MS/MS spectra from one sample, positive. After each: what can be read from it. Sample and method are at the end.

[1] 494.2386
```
107.0493  100 [C7H7O+]
108.0527  7
121.0649  3 [C8H9O+]
133.0650  66 [C9H9O+]
134.0683  6
149.0600  8 [C9H9O2+]
165.0913  4 [C10H13O2+]
177.0913  12 [C11H13O2+]
191.1069  12 [C12H15O2+]
279.1381  3
297.1483  17 [C19H21O3+ loss of C6H15NO6]
298.1518  4
315.1590  4 [C19H23O4+ loss of C6H13NO5]
```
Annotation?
1,7-bis(4-hydroxyphenyl)-5-[(2R,3R,4S,5S,6R)-3,4,5-trihydroxy-6-(hydroxymethyl)oxan-2-yl]oxyheptan-3-one, C25H32O9, [M+NH4]+, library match (level 2). SMILES O=C(CCc1ccc(O)cc1)CC(CCc1ccc(O)cc1)OC1OC(CO)C(O)C(O)C1O No standard was run, so an isomer is possible. It comes off at 138 s.

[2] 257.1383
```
67.0546  17 [C5H7+ loss of C8H14O5]
81.0701  20 [C6H9+ loss of C7H12O5]
91.0543  15 [C7H7+ loss of C6H14O5]
93.0700  23 [C7H9+ loss of C6H12O5]
95.0857  59 [C7H11+ loss of C6H10O5]
97.0650  21 [C6H9O+ loss of C7H12O4]
109.1014  39 [C8H13+ loss of C5H8O5]
119.0857  41 [C9H11+ loss of C4H10O5]
137.0963  100 [C9H13O+ loss of C4H8O4]
147.1170  18 [C11H15+ loss of C2H6O5]
155.1069  15 [C9H15O2+ loss of C4H6O3]
165.0914  15 [C10H13O2+ loss of C3H8O3]
239.1282  30 [C13H19O4+ loss of H2O]
257.1386  39 [precursor]
```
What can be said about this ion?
Ion formula C13H21O5+; adduct and structure open. Confidence 1.00. It comes off at 139 s.

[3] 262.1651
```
71.0487  7 [C4H7O+ loss of C8H17NO4]
81.0693  6 [C6H9+ loss of C6H15NO5]
93.0700  8 [C7H9+ loss of C5H15NO5]
121.1014  22
135.1170  8 [C10H15+ loss of C2H9NO5]
139.1120  17 [C9H15O+ loss of C3H9NO4]
145.1013  6 [C11H13+ loss of CH11NO5]
163.1120  17 [C11H15O+ loss of CH9NO4]
181.1226  7 [C11H17O2+ loss of CH7NO3]
183.1383  8 [C11H19O2+ loss of CH5NO3]
227.1279  18 [C12H19O4+ loss of H2O + NH3]
243.1222  6
245.1385  100 [C12H21O5+ loss of NH3]
246.1421  16
```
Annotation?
Ion formula C12H24NO5+; adduct and structure open. Confidence 1.00. It comes off at 139 s.

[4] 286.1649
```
97.0650  16 [C6H9O+ loss of C8H15NO4]
101.0599  20 [C5H9O2+ loss of C9H15NO3]
125.0599  100 [C7H9O2+ loss of C7H15NO3]
127.0756  35 [C7H11O2+ loss of C7H13NO3]
139.0755  16 [C8H11O2+ loss of C6H13NO3]
163.1120  21 [C11H15O+ loss of C3H9NO4]
181.1226  18 [C11H17O2+ loss of C3H7NO3]
209.1176  51 [C12H17O3+ loss of C2H7NO2]
233.1177  13 [C14H17O3+ loss of 2 H2O + NH3]
249.1852  14
251.1281  78 [C14H19O4+ loss of H2O + NH3]
252.1316  12
269.1385  86 [C14H21O5+ loss of NH3]
270.1419  15
```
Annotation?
C14H24NO5+; most likely C14H20O5 as [M+NH4]+. No structure assigned. Confidence 0.96. It comes off at 140 s.
Ranked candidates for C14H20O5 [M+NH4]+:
CC1(C2CCC(C3(C)CCC(=O)O3)O2)CCC(=O)O1: 0.47
not listed: 0.53

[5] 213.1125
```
69.0702  7 [C5H9+ loss of C6H8O4]
79.0545  11 [C6H7+ loss of C5H10O4]
81.0701  19 [C6H9+ loss of C5H8O4]
93.0700  26 [C7H9+ loss of C4H8O4]
105.0700  8 [C8H9+ loss of C3H8O4]
107.0493  5 [C7H7O+ loss of C4H10O3]
107.0856  18 [C8H11+ loss of C3H6O4]
121.1013  40
131.0857  36 [C10H11+ loss of CH6O4]
149.0964  100 [C10H13O+ loss of CH2O2 + H2O]
150.0997  13
167.1069  13 [C10H15O2+ loss of CH2O2]
195.1016  6 [C11H15O3+ loss of H2O]
213.1124  82 [precursor]
```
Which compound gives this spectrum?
C11H17O4+; most likely C11H16O4 as [M+H]+. No structure assigned. Confidence 0.83. It comes off at 141 s.

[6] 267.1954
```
69.0339  100 [C4H5O+ loss of C12H22O2]
99.0442  46 [C5H7O2+ loss of C11H20O]
105.0337  68 [C7H5O+ loss of C9H22O2]
107.0858  36 [C8H11+ loss of C8H16O3]
119.0857  42 [C9H11+ loss of C7H16O3]
123.0807  50
149.0964  41 [C10H13O+ loss of C6H14O2]
181.1224  75 [C11H17O2+ loss of C5H10O]
189.1276  44 [C13H17O+ loss of C3H10O2]
207.1382  50 [C13H19O2+ loss of C3H8O]
209.1175  41 [C12H17O3+ loss of C4H10]
231.1383  36
249.1121  63
249.1483  58
```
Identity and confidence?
Ion formula C16H27O3+; adduct and structure open. Confidence 0.98. It comes off at 142 s.

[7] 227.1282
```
67.0546  10 [C5H7+ loss of C7H12O4]
83.0493  13 [C5H7O+ loss of C7H12O3]
95.0856  8 [C7H11+ loss of C5H8O4]
105.0336  26 [C7H5O+ loss of C5H14O3]
109.1013  9 [C8H13+ loss of C4H6O4]
111.0442  44 [C6H7O2+ loss of C6H12O2]
111.0805  13 [C7H11O+ loss of C5H8O3]
135.1169  13 [C10H15+ loss of C2H4O4]
145.1013  9 [C11H13+ loss of CH6O4]
149.0599  100 [C9H9O2+ loss of C3H10O2]
153.1275  21 [C10H17O+ loss of C2H2O3]
163.1119  31 [C11H15O+ loss of CH2O2 + H2O]
181.1224  29 [C11H17O2+ loss of CH2O2]
191.1068  16 [C12H15O2+ loss of 2 H2O]
```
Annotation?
Ion formula C12H19O4+; adduct and structure open. Confidence 1.00. It comes off at 143 s.

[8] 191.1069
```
91.0543  11 [C7H7+ loss of C5H8O2]
93.0700  16 [C7H9+ loss of C5H6O2]
107.0857  21 [C8H11+ loss of C4H4O2]
119.0857  19 [C9H11+ loss of C3H4O2]
121.1013  21
131.0858  26 [C10H11+ loss of C2H4O2]
135.1170  19 [C10H15+ loss of C2O2]
145.1014  46 [C11H13+ loss of CH2O2]
147.1171  13 [C11H15+ loss of CO2]
149.0964  16 [C10H13O+ loss of C2H2O]
163.1120  100 [C11H15O+ loss of CO]
164.1155  12
173.0964  40 [C12H13O+ loss of H2O]
191.1069  87 [precursor]
```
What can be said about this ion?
Ion formula C12H15O2+; adduct and structure open. Confidence 1.00. May be an in-source fragment of scan 7. It comes off at 144 s.

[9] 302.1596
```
85.0286  14 [C4H5O2+]
93.0701  12 [C7H9+]
95.0857  43 [C7H11+]
97.0650  13 [C6H9O+]
101.0599  45 [C5H9O2+]
102.0552  14 [C4H8NO2+]
109.1013  21 [C8H13+ loss of C6H11NO6]
119.0857  18 [C9H11+ loss of C5H13NO6]
125.0599  13 [C7H9O2+ loss of C7H15NO4]
130.0501  18 [C5H8NO3+ loss of C9H16O3]
137.0963  23 [C9H13O+ loss of C5H11NO5]
148.0607  38 [C5H10NO4+ loss of C9H14O2]
155.1069  100 [C9H15O2+ loss of C5H9NO4]
156.1103  10
```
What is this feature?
Ion formula C14H24NO6+; adduct and structure open. Class: Carboxylic acids and derivatives. Confidence 0.93. It comes off at 144 s.

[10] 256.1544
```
81.0701  53 [C6H9+ loss of C7H13NO4]
93.0700  73 [C7H9+ loss of C6H13NO4]
95.0492  95 [C6H7O+ loss of C7H15NO3]
95.0857  55 [C7H11+ loss of C6H11NO4]
99.0442  72 [C5H7O2+ loss of C8H15NO2]
101.0598  65 [C5H9O2+ loss of C8H13NO2]
105.0337  99 [C7H5O+ loss of C6H17NO3]
111.0805  54 [C7H11O+ loss of C6H11NO3]
121.0286  100 [C7H5O2+ loss of C6H17NO2]
133.1013  87 [C10H13+ loss of C3H9NO4]
141.0912  88 [C8H13O2+ loss of C5H9NO2]
179.1066  64 [C11H15O2+ loss of C2H7NO2]
221.1178  90 [C13H17O3+ loss of H2O + NH3]
239.1279  86 [C13H19O4+ loss of NH3]
```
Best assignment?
C13H22NO4+; most likely C13H18O4 as [M+NH4]+. No structure assigned. Confidence 0.92. It comes off at 144 s.

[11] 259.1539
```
81.0701  25 [C6H9+ loss of C7H14O5]
93.0701  24 [C7H9+ loss of C6H14O5]
95.0857  100 [C7H11+ loss of C6H12O5]
101.0599  40 [C5H9O2+ loss of C8H14O3]
121.1014  96
129.0548  38 [C6H9O3+ loss of C7H14O2]
139.1120  80 [C9H15O+ loss of C4H8O4]
163.1120  31 [C11H15O+ loss of C2H8O4]
181.1226  62 [C11H17O2+ loss of C2H6O3]
203.1280  50 [C10H19O4+ loss of C3H4O]
223.1334  28 [C13H19O3+ loss of 2 H2O]
225.1493  22
241.1435  58 [C13H21O4+ loss of H2O]
259.1534  44 [precursor]
```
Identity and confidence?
C13H23O5+; most likely C13H22O5 as [M+H]+. No structure assigned. Confidence 0.80. It comes off at 145 s.
Ranked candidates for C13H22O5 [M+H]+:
10-(oxiran-2-ylmethoxy)-10-oxodecanoic acid, O=C(O)CCCCCCCCC(=O)OCC1CO1: 0.09
O=C1CCCCCCCCC(=O)OCC(O)CO1 (in silico): 0.03
not listed: 0.88

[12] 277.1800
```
81.0702  24 [C6H9+ loss of C11H16O3]
93.0700  18 [C7H9+ loss of C10H16O3]
95.0857  16 [C7H11+ loss of C10H14O3]
97.0650  15 [C6H9O+ loss of C11H16O2]
107.0857  16 [C8H11+ loss of C9H14O3]
109.1014  62 [C8H13+ loss of C9H12O3]
123.1169  36 [C9H15+ loss of C8H10O3]
125.0599  100 [C7H9O2+ loss of C10H16O]
133.1013  31 [C10H13+ loss of C7H12O3]
137.0963  26 [C9H13O+ loss of C8H12O2]
147.1170  17 [C11H15+ loss of C6H10O3]
187.1331  39 [C10H19O3+ loss of C7H6]
243.1594  53
277.1796  20 [precursor]
```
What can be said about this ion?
Ion formula C17H25O3+; adduct and structure open. Confidence 1.00. It comes off at 146 s.

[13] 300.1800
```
93.0700  14 [C7H9+]
95.0856  14 [C7H11+]
97.0650  17 [C6H9O+]
99.0442  50 [C5H7O2+]
101.0598  28 [C5H9O2+ loss of C10H17NO3]
111.0805  12 [C7H11O+ loss of C8H15NO4]
137.0963  20 [C9H13O+ loss of C6H13NO4]
163.1120  15 [C11H15O+ loss of C4H11NO4]
205.1226  41 [C13H17O2+ loss of C2H9NO3]
223.1333  73 [C13H19O3+ loss of C2H7NO2]
247.1331  44 [C15H19O3+ loss of 2 H2O + NH3]
265.1435  100 [C15H21O4+ loss of H2O + NH3]
266.1468  17
283.1537  56 [C15H23O5+ loss of NH3]
```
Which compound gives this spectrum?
C15H26NO5+; most likely C15H22O5 as [M+NH4]+. No structure assigned. Confidence 0.97. It comes off at 147 s.

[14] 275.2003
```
93.0700  48 [C7H9+ loss of C11H18O2]
95.0856  50 [C7H11+ loss of C11H16O2]
99.0442  84 [C5H7O2+ loss of C13H20]
105.0701  45 [C8H9+ loss of C10H18O2]
107.0857  62 [C8H11+ loss of C10H16O2]
109.1014  53 [C8H13+ loss of C10H14O2]
119.0857  64 [C9H11+ loss of C9H16O2]
123.0806  75
133.1014  67 [C10H13+ loss of C8H14O2]
135.0807  76 [C9H11O+ loss of C9H16O]
135.1171  53 [C10H15+ loss of C8H12O2]
147.1171  65 [C11H15+ loss of C7H12O2]
149.0964  100 [C10H13O+ loss of C8H14O]
275.2001  93 [precursor]
```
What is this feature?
Ion formula C18H27O2+; adduct and structure open. Confidence 1.00. It comes off at 148 s.

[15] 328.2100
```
59.0497  100 [C3H7O+]
71.0495  36 [C4H7O+]
81.0701  37 [C6H9+]
85.0650  23 [C5H9O+]
93.0700  34 [C7H9+]
95.0493  24 [C6H7O+]
95.0856  50 [C7H11+]
99.0442  42 [C5H7O2+]
107.0857  55 [C8H11+]
109.0650  32 [C7H9O+]
123.0806  38
125.0963  62
127.1119  23 [C8H15O+]
143.1069  34 [C8H15O2+ loss of C9H15NO3]
```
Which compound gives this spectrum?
Ion formula probably C17H30NO5+. This ion alone may not settle the call. Confidence 0.74. It comes off at 148 s.

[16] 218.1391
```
81.0703  16 [C6H9+ loss of C4H11NO4]
87.0442  24 [C4H7O2+ loss of C6H13NO2]
95.0857  16 [C7H11+ loss of C3H9NO4]
113.0963  67 [C7H13O+ loss of C3H7NO3]
123.0806  23
141.0913  100 [C8H13O2+ loss of C2H7NO2]
146.0730  15 [C10H10O+•]
158.0815  20 [C7H12NO3+ loss of C3H8O]
159.1171  24
160.0522  51
161.0960  14
175.0756  33
199.0756  36
201.1123  23 [C10H17O4+ loss of NH3]
```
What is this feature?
Ion formula C10H20NO4+; adduct and structure open. Confidence 0.99. It comes off at 149 s.

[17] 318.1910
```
93.0701  8 [C7H9+]
95.0857  12 [C7H11+]
107.0493  23 [C7H7O+]
107.0857  8 [C8H11+]
121.1013  7
135.1171  24 [C10H15+ loss of C5H13NO6]
145.1015  11 [C11H13+ loss of C4H15NO6]
163.1120  46 [C11H15O+ loss of C4H13NO5]
164.1155  6
181.1226  11 [C11H17O2+ loss of C4H11NO4]
227.1283  100 [C12H19O4+ loss of C3H9NO2]
228.1316  14
283.1541  67 [C15H23O5+ loss of H2O + NH3]
284.1577  11
```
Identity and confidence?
C15H28NO6+; most likely C15H24O6 as [M+NH4]+. No structure assigned. Confidence 0.97. It comes off at 149 s.

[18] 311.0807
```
92.0496  16 [C6H6N+]
108.0445  31 [C6H6NO+]
154.0614  2 [C6H8N3O2+ loss of C6H7NO2S]
155.0691  5
156.0116  61 [C6H6NO2S+ loss of C6H9N3O2]
156.0771  72 [C6H10N3O2+ loss of C6H5NO2S]
157.0150  4
157.0809  5
173.0584  2
218.0234  12 [C6H8N3O4S+ loss of C6H7N]
230.0802  2
245.1035  15 [C12H13N4O2+ loss of H2O2S]
246.1072  2
311.0806  100 [precursor]
```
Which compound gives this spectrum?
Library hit: Sulfadimethoxine; C12H14N4O4S; [M+H]+; COc1cc(NS(=O)(=O)c2ccc(N)cc2)nc(OC)n1. Ambiguous: Sulfadoxine (COc1ncnc(NS(=O)(=O)c2ccc(N)cc2)c1OC) fits too. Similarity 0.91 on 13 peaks. It comes off at 150 s.

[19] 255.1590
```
59.0497  10 [C3H7O+ loss of C11H16O3]
71.0495  16 [C4H7O+ loss of C10H16O3]
85.0286  11 [C4H5O2+ loss of C10H18O2]
95.0856  10 [C7H11+ loss of C7H12O4]
123.0806  14
130.0501  30
141.0912  29 [C8H13O2+ loss of C6H10O2]
149.0600  49
151.0756  12 [C9H11O2+ loss of C5H12O2]
169.0862  100 [C9H13O3+ loss of C5H10O]
170.0896  11
209.1539  15 [C13H21O2+ loss of CH2O2]
220.1336  15
255.1590  10 [precursor]
```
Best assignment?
C14H23O4+; most likely C14H22O4 as [M+H]+. No structure assigned. Confidence 0.96. It comes off at 151 s.

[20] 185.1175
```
55.0548  31 [C4H7+ loss of C6H10O3]
67.0546  22 [C5H7+ loss of C5H10O3]
69.0703  100 [C5H9+ loss of C5H8O3]
79.0545  28 [C6H7+ loss of C4H10O3]
81.0701  62 [C6H9+ loss of C4H8O3]
83.0494  18 [C5H7O+ loss of C5H10O2]
93.0701  74 [C7H9+ loss of C3H8O3]
95.0857  37 [C7H11+ loss of C3H6O3]
97.0650  32 [C6H9O+ loss of C4H8O2]
97.1013  53 [C7H13+ loss of C3H4O3]
107.0857  13 [C8H11+ loss of C2H6O3]
111.1170  13 [C8H15+ loss of C2H2O3]
121.1014  82
139.1120  38 [C9H15O+ loss of CH2O2]
```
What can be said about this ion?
C10H17O3+; most likely C10H16O3 as [M+H]+. No structure assigned. Confidence 0.79. It comes off at 151 s.
Ranked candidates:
Sebacic acid, O=C(O)CCCCCCCCC(=O)O as [M+H-H2O]+: 0.18
oxacycloundecane-2,11-dione, O=C1CCCCCCCCC(=O)O1 as [M+H]+: 0.03
not listed: 0.79

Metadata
Source: Homo sapiens
Acquired on: Q Exactive
Run details: method: C18 reverse phase, positive ESI, Q Exactive; time: day 5; material: arm skin swab; extract: ethanol-water (9:1)
